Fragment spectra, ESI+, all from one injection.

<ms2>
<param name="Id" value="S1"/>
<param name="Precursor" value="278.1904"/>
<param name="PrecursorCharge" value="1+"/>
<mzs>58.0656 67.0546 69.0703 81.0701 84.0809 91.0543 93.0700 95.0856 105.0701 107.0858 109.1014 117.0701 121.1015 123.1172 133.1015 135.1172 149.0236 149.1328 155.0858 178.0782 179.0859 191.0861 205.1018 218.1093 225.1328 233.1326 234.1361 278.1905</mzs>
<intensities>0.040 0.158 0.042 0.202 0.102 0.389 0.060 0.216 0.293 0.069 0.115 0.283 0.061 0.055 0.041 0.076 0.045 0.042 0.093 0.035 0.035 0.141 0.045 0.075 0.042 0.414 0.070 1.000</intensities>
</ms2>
C20H23N, [M+H]+: Amitriptyline or an isomer (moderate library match). CN(C)CCC=C1c2ccccc2CCc2ccccc21. (Dibenzocycloheptenes). RT 4.5 min.
Fragment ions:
m/z 278.1905 C20H24N+ (precursor)
m/z 233.1326 C18H17+ (C2H7N lost)
m/z 218.1093 C17H14+•
m/z 205.1018 C16H13+ (C4H11N lost)
m/z 191.0861 C15H11+ (C5H13N lost)
m/z 179.0859 C14H11+ (C6H13N lost)
m/z 155.0858 C12H11+
m/z 117.0701 C9H9+
m/z 105.0701 C8H9+
m/z 91.0543 C7H7+
m/z 84.0809 C5H10N+
m/z 58.0656 C3H8N+

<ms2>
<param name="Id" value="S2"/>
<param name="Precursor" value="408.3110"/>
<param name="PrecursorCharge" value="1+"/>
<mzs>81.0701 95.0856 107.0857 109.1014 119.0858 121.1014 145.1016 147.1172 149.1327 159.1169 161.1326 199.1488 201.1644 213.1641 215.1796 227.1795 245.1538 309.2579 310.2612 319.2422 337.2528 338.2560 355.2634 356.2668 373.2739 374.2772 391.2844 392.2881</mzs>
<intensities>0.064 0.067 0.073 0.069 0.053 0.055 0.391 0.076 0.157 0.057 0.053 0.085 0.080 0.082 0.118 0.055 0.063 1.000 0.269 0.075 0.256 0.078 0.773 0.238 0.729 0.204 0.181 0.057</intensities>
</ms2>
Tentative: 12-Ketolithocholic acid (C24H38O4, [M+NH4]+), CC(CCC(=O)O)C1CCC2C3CCC4CC(O)CCC4(C)C3CC(=O)C12C, or a close isomer. Class: Lipids and lipid-like molecules / Steroids and steroid derivatives. RT 4.7 min.
Fragment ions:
m/z 391.2844 C24H39O4+ (NH3 lost)
m/z 373.2739 C24H37O3+ (H2O + NH3 lost)
m/z 355.2634 C24H35O2+ (2 H2O + NH3 lost)
m/z 337.2528 C24H33O+ (H9NO3 lost)
m/z 309.2579 C23H33+ (CH9NO4 lost)
m/z 215.1796 C16H23+
m/z 213.1641 C16H21+
m/z 201.1644 C15H21+
m/z 199.1488 C15H19+
m/z 161.1326 C12H17+
m/z 159.1169 C12H15+
m/z 149.1327 C11H17+
m/z 147.1172 C11H15+
m/z 145.1016 C11H13+
m/z 121.1014 C9H13+
m/z 119.0858 C9H11+
m/z 109.1014 C8H13+
m/z 107.0857 C8H11+
m/z 95.0856 C7H11+
m/z 81.0701 C6H9+

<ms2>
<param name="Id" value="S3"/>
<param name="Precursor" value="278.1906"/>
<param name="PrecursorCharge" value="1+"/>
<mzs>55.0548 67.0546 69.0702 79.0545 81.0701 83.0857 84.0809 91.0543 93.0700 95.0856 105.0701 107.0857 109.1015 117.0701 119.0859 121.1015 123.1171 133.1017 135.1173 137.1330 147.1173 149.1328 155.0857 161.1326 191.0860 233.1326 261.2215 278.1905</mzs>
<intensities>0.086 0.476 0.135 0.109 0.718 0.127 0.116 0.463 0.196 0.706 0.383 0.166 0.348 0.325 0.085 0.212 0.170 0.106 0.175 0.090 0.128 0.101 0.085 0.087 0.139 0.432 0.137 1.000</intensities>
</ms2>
Ion formula C20H24N+; adduct and structure open. Likely class: Dibenzocycloheptenes. (p = 1.00). RT 4.7 min.
Fragment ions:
m/z 278.1905 C20H24N+ (precursor)
m/z 233.1326 C18H17+ (C2H7N lost)
m/z 191.0860 C15H11+ (C5H13N lost)
m/z 161.1326 C12H17+
m/z 155.0857 C12H11+
m/z 149.1328 C11H17+
m/z 147.1173 C11H15+
m/z 137.1330 C10H17+
m/z 135.1173 C10H15+
m/z 133.1017 C10H13+
m/z 123.1171 C9H15+
m/z 121.1015 C9H13+
m/z 119.0859 C9H11+
m/z 117.0701 C9H9+
m/z 109.1015 C8H13+
m/z 107.0857 C8H11+
m/z 105.0701 C8H9+
m/z 95.0856 C7H11+
m/z 93.0700 C7H9+
m/z 91.0543 C7H7+
m/z 84.0809 C5H10N+
m/z 83.0857 C6H11+
m/z 81.0701 C6H9+
m/z 79.0545 C6H7+
m/z 69.0702 C5H9+
m/z 67.0546 C5H7+
m/z 55.0548 C4H7+

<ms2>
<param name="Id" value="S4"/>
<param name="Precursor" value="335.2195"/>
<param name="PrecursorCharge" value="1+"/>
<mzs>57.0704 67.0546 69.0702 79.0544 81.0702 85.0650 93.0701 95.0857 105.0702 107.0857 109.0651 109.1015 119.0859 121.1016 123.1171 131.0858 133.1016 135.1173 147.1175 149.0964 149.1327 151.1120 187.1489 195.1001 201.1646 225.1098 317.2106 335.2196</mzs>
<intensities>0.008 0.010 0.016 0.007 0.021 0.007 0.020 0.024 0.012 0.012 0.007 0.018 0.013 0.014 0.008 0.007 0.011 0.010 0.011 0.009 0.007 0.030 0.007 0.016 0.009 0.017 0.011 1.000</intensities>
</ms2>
Likely formula C18H32O4 ([M+Na]+, ion C18H32NaO4+). (p = 0.91). RT 4.7 min.
Fragment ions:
m/z 335.2196 C18H32NaO4+ (precursor)
m/z 225.1098 C10H18NaO4+
m/z 201.1646 C15H21+
m/z 195.1001 C9H16NaO3+
m/z 151.1120 C10H15O+
m/z 149.1327 C11H17+
m/z 149.0964 C10H13O+
m/z 147.1175 C11H15+
m/z 135.1173 C10H15+
m/z 133.1016 C10H13+
m/z 131.0858 C10H11+
m/z 123.1171 C9H15+
m/z 121.1016 C9H13+
m/z 119.0859 C9H11+
m/z 109.1015 C8H13+
m/z 109.0651 C7H9O+
m/z 107.0857 C8H11+
m/z 105.0702 C8H9+
m/z 95.0857 C7H11+
m/z 93.0701 C7H9+
m/z 85.0650 C5H9O+
m/z 81.0702 C6H9+
m/z 79.0544 C6H7+
m/z 69.0702 C5H9+
m/z 67.0546 C5H7+
m/z 57.0704 C4H9+

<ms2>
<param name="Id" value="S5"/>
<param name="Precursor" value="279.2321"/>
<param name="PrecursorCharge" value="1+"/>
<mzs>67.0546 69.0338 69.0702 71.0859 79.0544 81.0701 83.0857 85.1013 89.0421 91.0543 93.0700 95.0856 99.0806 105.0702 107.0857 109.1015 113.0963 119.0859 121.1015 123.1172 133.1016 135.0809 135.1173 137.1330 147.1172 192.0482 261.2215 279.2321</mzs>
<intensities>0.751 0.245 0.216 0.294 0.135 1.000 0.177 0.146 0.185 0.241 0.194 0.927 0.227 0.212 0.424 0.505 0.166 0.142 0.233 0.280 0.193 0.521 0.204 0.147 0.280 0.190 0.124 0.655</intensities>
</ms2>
Ion formula C18H31O2+; adduct and structure open. Likely class: Fatty Acyls. (p = 1.00). RT 4.8 min.
Fragment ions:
m/z 279.2321 C18H31O2+ (precursor)
m/z 261.2215 C18H29O+ (H2O lost)
m/z 147.1172 C11H15+
m/z 137.1330 C10H17+
m/z 135.1173 C10H15+
m/z 135.0809 C9H11O+
m/z 133.1016 C10H13+
m/z 123.1172 C9H15+
m/z 121.1015 C9H13+
m/z 119.0859 C9H11+
m/z 113.0963 C7H13O+
m/z 109.1015 C8H13+
m/z 107.0857 C8H11+
m/z 105.0702 C8H9+
m/z 99.0806 C6H11O+
m/z 95.0856 C7H11+
m/z 93.0700 C7H9+
m/z 91.0543 C7H7+
m/z 85.1013 C6H13+
m/z 83.0857 C6H11+
m/z 81.0701 C6H9+
m/z 79.0544 C6H7+
m/z 71.0859 C5H11+
m/z 69.0702 C5H9+
m/z 69.0338 C4H5O+
m/z 67.0546 C5H7+

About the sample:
Species: Mus musculus
Acquired on: Q-Exactive
Preparation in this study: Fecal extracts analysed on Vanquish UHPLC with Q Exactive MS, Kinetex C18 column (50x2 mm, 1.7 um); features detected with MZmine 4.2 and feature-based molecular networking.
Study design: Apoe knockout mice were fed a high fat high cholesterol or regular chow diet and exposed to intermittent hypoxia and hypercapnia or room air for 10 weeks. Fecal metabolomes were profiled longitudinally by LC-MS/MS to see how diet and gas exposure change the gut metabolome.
Genotype: Apoe knockout
Material: feces
Title: ApoEKO IHC mousegut
Accession: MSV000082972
